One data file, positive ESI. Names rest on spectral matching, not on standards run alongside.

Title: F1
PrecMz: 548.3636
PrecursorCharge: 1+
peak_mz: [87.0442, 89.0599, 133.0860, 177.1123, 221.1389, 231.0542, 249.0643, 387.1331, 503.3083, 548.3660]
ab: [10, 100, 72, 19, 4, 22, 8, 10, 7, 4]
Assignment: Ion C24H54NO12+, likely [M+NH4]+ of C24H50O12; structure open. Retention 122 s.
Annotated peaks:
  548.3660 C24H54NO12+ precursor
  503.3083 C22H47O12+ (C2H7N lost)
  177.1123 C8H17O4+
  133.0860 C6H13O3+
  89.0599 C4H9O2+
  87.0442 C4H7O2+

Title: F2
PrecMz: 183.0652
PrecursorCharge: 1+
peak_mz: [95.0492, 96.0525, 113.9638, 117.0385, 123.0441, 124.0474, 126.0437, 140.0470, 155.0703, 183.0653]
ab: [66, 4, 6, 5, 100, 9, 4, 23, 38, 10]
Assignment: Ion C9H11O4+, likely [M+H]+ of C9H10O4; structure open. Retention 123 s.
Ranked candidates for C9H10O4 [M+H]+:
  0.29 Syringaldehyde, COc1cc(C=O)cc(OC)c1O
  0.03 5-hydroxy-2,4-dimethoxybenzaldehyde, COc1cc(OC)c(C=O)cc1O
  0.03 4-hydroxy-2,5-dimethoxybenzaldehyde, COc1cc(C=O)c(OC)cc1O
  0.65 none of these
Annotated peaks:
  183.0653 C9H11O4+ precursor
  155.0703 C8H11O3+ (CO lost)
  140.0470 C7H8O3+•
  123.0441 C7H7O2+ (C2H4O2 lost)
  95.0492 C6H7O+ (C3H4O3 lost)

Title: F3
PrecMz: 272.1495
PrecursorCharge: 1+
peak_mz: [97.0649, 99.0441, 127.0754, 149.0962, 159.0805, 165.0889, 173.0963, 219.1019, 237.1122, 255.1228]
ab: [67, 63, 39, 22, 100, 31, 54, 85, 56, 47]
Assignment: Ion C13H22NO5+, likely [M+NH4]+ of C13H18O5; structure open. Retention 123 s.
Annotated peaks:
  255.1228 C13H19O5+ (NH3 lost)
  237.1122 C13H17O4+ (H2O + NH3 lost)
  219.1019 C13H15O3+ (2 H2O + NH3 lost)
  173.0963 C12H13O+ (CH9NO4 lost)
  159.0805 C11H11O+
  149.0962 C10H13O+
  127.0754 C7H11O2+
  99.0441 C5H7O2+
  97.0649 C6H9O+

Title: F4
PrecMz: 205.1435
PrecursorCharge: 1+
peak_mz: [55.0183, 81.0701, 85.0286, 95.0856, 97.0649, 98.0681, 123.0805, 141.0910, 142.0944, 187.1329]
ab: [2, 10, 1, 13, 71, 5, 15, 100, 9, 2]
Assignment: Ion C10H21O4+, likely [M+H]+ of C10H20O4; structure open. Retention 124 s.
Annotated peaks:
  141.0910 C8H13O2+ (C2H8O2 lost)
  123.0805 C8H11O+ (C2H10O3 lost)
  97.0649 C6H9O+
  95.0856 C7H11+
  81.0701 C6H9+

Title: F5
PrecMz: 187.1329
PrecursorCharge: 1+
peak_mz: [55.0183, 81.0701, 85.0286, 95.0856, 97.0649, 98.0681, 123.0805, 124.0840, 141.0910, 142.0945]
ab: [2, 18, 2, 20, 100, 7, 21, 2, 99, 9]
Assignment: Ion C10H19O3+, likely [M+H]+ of C10H18O3; structure open. Retention 124 s.
Ranked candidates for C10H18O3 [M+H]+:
  0.09 ethyl 3-(oxan-3-yl)propanoate, CCOC(=O)CCC1CCCOC1
  0.04 ethyl 2-(2-methyloxan-4-yl)acetate, CCOC(=O)CC1CCOC(C)C1
  0.87 none of these
Annotated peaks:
  141.0910 C8H13O2+ (C2H6O lost)
  123.0805 C8H11O+ (C2H8O2 lost)
  97.0649 C6H9O+ (C4H10O2 lost)
  95.0856 C7H11+ (C3H8O3 lost)
  81.0701 C6H9+

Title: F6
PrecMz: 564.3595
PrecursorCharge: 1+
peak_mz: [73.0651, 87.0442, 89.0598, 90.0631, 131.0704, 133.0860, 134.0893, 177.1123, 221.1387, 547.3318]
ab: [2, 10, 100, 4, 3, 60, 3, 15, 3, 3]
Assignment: [M+NH4]+, C24H50O13, OCCOCCOCCOCCOCCOCCOCCOCCOCCOCCOCCOCCO, dodecaethylene glycol [level 2]. Retention 125 s.
Annotated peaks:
  547.3318 C24H51O13+ (NH3 lost)
  221.1387 C10H21O5+ from *CCOCCOCCOCCOCCO
  177.1123 C8H17O4+ from *CCOCCOCCOCCO
  133.0860 C6H13O3+ from *CCOCCOCCO
  131.0704 C6H11O3+
  89.0598 C4H9O2+ from *CCOCCO
  87.0442 C4H7O2+
  73.0651 C4H9O+

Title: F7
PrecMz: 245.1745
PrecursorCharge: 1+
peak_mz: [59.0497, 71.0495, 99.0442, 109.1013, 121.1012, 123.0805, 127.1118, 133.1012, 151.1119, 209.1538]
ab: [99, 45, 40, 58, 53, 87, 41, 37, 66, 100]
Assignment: Ion C13H25O4+, likely [M+H]+ of C13H24O4; structure open. Retention 126 s.
Annotated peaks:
  209.1538 C13H21O2+ (2 H2O lost)
  151.1119 C10H15O+ (C3H10O3 lost)
  133.1012 C10H13+
  127.1118 C8H15O+
  123.0805 C8H11O+
  121.1012 C9H13+
  109.1013 C8H13+
  99.0442 C5H7O2+
  71.0495 C4H7O+
  59.0497 C3H7O+

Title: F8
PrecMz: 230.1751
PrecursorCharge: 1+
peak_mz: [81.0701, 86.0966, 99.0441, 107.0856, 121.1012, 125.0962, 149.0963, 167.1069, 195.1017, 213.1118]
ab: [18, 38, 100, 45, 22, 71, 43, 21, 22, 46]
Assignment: Composition C12H24NO3+; not identified further. Retention 126 s.
Annotated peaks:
  167.1069 C10H15O2+ (C2H9NO lost)
  149.0963 C10H13O+ (C2H11NO2 lost)
  125.0962 C8H13O+
  121.1012 C9H13+
  107.0856 C8H11+
  99.0441 C5H7O2+
  86.0966 C5H12N+
  81.0701 C6H9+

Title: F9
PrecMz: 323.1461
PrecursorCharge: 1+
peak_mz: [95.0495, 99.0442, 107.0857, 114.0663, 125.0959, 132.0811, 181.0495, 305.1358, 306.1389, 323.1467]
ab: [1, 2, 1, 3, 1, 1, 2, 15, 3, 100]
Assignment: Ion C15H24NaO6+, likely [M+Na]+ of C15H24O6; structure open. Retention 126 s.
Annotated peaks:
  323.1467 C15H24NaO6+ precursor
  305.1358 C15H22NaO5+ (H2O lost)
  181.0495 C9H9O4+
  125.0959 C8H13O+
  107.0857 C8H11+
  99.0442 C5H7O2+
  95.0495 C6H7O+

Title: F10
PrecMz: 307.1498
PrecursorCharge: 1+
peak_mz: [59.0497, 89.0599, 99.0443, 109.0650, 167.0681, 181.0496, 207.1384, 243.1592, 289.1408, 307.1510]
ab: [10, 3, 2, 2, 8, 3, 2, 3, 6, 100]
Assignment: Ion C15H24NaO5+, likely [M+Na]+ of C15H24O5; structure open. Retention 127 s.
Annotated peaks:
  307.1510 C15H24NaO5+ precursor
  289.1408 C15H22NaO4+ (H2O lost)
  243.1592 C13H23O4+ (C2HNaO lost)
  207.1384 C13H19O2+
  181.0496 C9H9O4+
  167.0681 C7H12NaO3+
  109.0650 C7H9O+
  99.0443 C5H7O2+
  89.0599 C4H9O2+
  59.0497 C3H7O+

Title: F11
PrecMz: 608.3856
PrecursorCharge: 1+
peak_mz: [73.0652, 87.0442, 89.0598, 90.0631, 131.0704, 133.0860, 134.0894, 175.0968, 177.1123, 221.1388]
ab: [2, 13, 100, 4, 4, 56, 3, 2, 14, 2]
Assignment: Formula C26H54O14, ion [M+NH4]+. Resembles HO-PEG13-OH (OCCOCCOCCOCCOCCOCCOCCOCCOCCOCCOCCOCCOCCO) but not peak for peak; possibly an isomer. Retention 128 s.
Annotated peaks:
  221.1388 C10H21O5+
  177.1123 C8H17O4+
  133.0860 C6H13O3+
  89.0598 C4H9O2+
  87.0442 C4H7O2+
  73.0652 C4H9O+

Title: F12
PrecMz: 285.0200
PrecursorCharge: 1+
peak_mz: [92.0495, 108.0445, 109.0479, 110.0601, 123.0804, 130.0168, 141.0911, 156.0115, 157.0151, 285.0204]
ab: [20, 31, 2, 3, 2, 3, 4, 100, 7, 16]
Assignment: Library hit: Sulfachloropyridazine; C10H9ClN4O2S; [M+H]+; Nc1ccc(S(=O)(=O)Nc2ccc(Cl)nn2)cc1. Ambiguous: Sulfaclozine (Nc1ccc(S(=O)(=O)Nc2cncc(Cl)n2)cc1) fits too. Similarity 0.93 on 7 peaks. Retention 129 s.
Annotated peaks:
  285.0204 C10H10ClN4O2S+ precursor
  156.0115 C6H6NO2S+
  130.0168 C4H5ClN3+
  110.0601 C6H8NO+
  108.0445 C6H6NO+
  92.0495 C6H6N+

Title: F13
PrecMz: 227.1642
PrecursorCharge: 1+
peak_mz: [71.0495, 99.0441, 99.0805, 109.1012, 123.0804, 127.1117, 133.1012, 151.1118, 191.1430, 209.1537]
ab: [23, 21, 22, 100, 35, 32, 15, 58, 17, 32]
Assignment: Composition C13H23O3+; not identified further. Retention 129 s.
Annotated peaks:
  209.1537 C13H21O2+ (H2O lost)
  191.1430 C13H19O+ (2 H2O lost)
  151.1118 C10H15O+ (C3H8O2 lost)
  133.1012 C10H13+ (C3H10O3 lost)
  127.1117 C8H15O+
  123.0804 C8H11O+
  109.1012 C8H13+
  99.0805 C6H11O+
  99.0441 C5H7O2+
  71.0495 C4H7O+

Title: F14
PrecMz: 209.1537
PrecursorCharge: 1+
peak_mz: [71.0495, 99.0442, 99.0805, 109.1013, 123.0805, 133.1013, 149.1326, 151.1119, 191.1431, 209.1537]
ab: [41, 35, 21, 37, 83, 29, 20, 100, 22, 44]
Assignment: Composition C13H21O2+; not identified further. Retention 130 s.
Annotated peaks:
  209.1537 C13H21O2+ precursor
  191.1431 C13H19O+ (H2O lost)
  151.1119 C10H15O+ (C3H6O lost)
  149.1326 C11H17+ (C2H4O2 lost)
  133.1013 C10H13+ (C3H8O2 lost)
  123.0805 C8H11O+ (C5H10O lost)
  109.1013 C8H13+
  99.0805 C6H11O+
  99.0442 C5H7O2+
  71.0495 C4H7O+

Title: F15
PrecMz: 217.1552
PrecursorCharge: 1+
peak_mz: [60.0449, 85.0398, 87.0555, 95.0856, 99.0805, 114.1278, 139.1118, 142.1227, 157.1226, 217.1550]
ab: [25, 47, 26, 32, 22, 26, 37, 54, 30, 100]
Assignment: Ion C10H21N2O3+, likely [M+H]+ of C10H20N2O3; structure open. Retention 131 s.
Annotated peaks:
  217.1550 C10H21N2O3+ precursor
  157.1226 C9H17O2+ (CH4N2O lost)
  142.1227 C8H16NO+ (C2H5NO2 lost)
  139.1118 C9H15O+ (CH6N2O2 lost)
  114.1278 C7H16N+
  99.0805 C6H11O+
  95.0856 C7H11+
  87.0555 C3H7N2O+
  85.0398 C3H5N2O+
  60.0449 C2H6NO+

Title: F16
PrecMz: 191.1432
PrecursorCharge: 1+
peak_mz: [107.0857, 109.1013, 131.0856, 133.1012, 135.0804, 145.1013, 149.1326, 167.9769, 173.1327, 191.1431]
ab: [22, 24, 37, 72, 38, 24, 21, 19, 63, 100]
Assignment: Composition C13H19O+; not identified further. Retention 131 s.
Annotated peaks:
  191.1431 C13H19O+ precursor
  173.1327 C13H17+ (H2O lost)
  149.1326 C11H17+ (C2H2O lost)
  145.1013 C11H13+ (C2H6O lost)
  135.0804 C9H11O+ (C4H8 lost)
  133.1012 C10H13+ (C3H6O lost)
  131.0856 C10H11+ (C3H8O lost)
  109.1013 C8H13+ (C5H6O lost)
  107.0857 C8H11+ (C5H8O lost)

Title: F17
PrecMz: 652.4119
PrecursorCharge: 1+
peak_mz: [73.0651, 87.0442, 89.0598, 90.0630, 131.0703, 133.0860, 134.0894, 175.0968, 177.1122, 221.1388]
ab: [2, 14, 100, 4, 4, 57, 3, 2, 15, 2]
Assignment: C28H58O15, [M+NH4]+: HO-PEG14-OH or an isomer (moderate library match). OCCOCCOCCOCCOCCOCCOCCOCCOCCOCCOCCOCCOCCOCCO. Retention 131 s.
Annotated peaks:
  221.1388 C10H21O5+
  177.1122 C8H17O4+
  175.0968 C8H15O4+
  133.0860 C6H13O3+
  131.0703 C6H11O3+
  89.0598 C4H9O2+
  87.0442 C4H7O2+
  73.0651 C4H9O+

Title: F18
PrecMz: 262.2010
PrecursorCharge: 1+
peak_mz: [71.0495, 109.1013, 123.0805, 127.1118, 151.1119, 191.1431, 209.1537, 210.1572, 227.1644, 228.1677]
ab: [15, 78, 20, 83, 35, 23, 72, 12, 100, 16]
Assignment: Ion C13H28NO4+, likely [M+NH4]+ of C13H24O4; structure open. Retention 131 s.
Ranked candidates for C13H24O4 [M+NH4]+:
  0.11 CC(=O)CCC(O)C1(C)CCC(C(C)(C)O)O1
  0.89 none of these
Annotated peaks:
  227.1644 C13H23O3+ (H2O + NH3 lost)
  209.1537 C13H21O2+ (2 H2O + NH3 lost)
  191.1431 C13H19O+ (H9NO3 lost)
  151.1119 C10H15O+
  127.1118 C8H15O+
  123.0805 C8H11O+
  109.1013 C8H13+
  71.0495 C4H7O+

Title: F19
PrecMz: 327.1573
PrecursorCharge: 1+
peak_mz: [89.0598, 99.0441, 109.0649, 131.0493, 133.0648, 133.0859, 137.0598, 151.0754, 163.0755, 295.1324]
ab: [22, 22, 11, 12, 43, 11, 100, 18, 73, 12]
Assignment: Composition C20H23O4+; not identified further. Retention 132 s.
Annotated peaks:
  295.1324 C19H19O3+ (CH4O lost)
  163.0755 C10H11O2+
  151.0754 C9H11O2+
  137.0598 C8H9O2+
  133.0648 C9H9O+
  131.0493 C9H7O+
  109.0649 C7H9O+
  99.0441 C5H7O2+

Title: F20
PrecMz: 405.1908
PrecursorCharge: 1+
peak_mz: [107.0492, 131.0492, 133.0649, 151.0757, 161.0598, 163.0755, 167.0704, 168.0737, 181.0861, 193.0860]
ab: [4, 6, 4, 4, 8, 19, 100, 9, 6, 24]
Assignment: Composition C22H29O7+; not identified further. Retention 133 s.
Annotated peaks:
  193.0860 C11H13O3+
  181.0861 C10H13O3+
  167.0704 C9H11O3+
  163.0755 C10H11O2+
  161.0598 C10H9O2+
  151.0757 C9H11O2+
  133.0649 C9H9O+
  131.0492 C9H7O+
  107.0492 C7H7O+

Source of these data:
Organism or sample type: Homo sapiens
Acquired on: Q Exactive
Sample: extract: ethanol-water (9:1); method: C18 reverse phase, positive ESI, Q Exactive; material: oral cavity swab; time: day 4
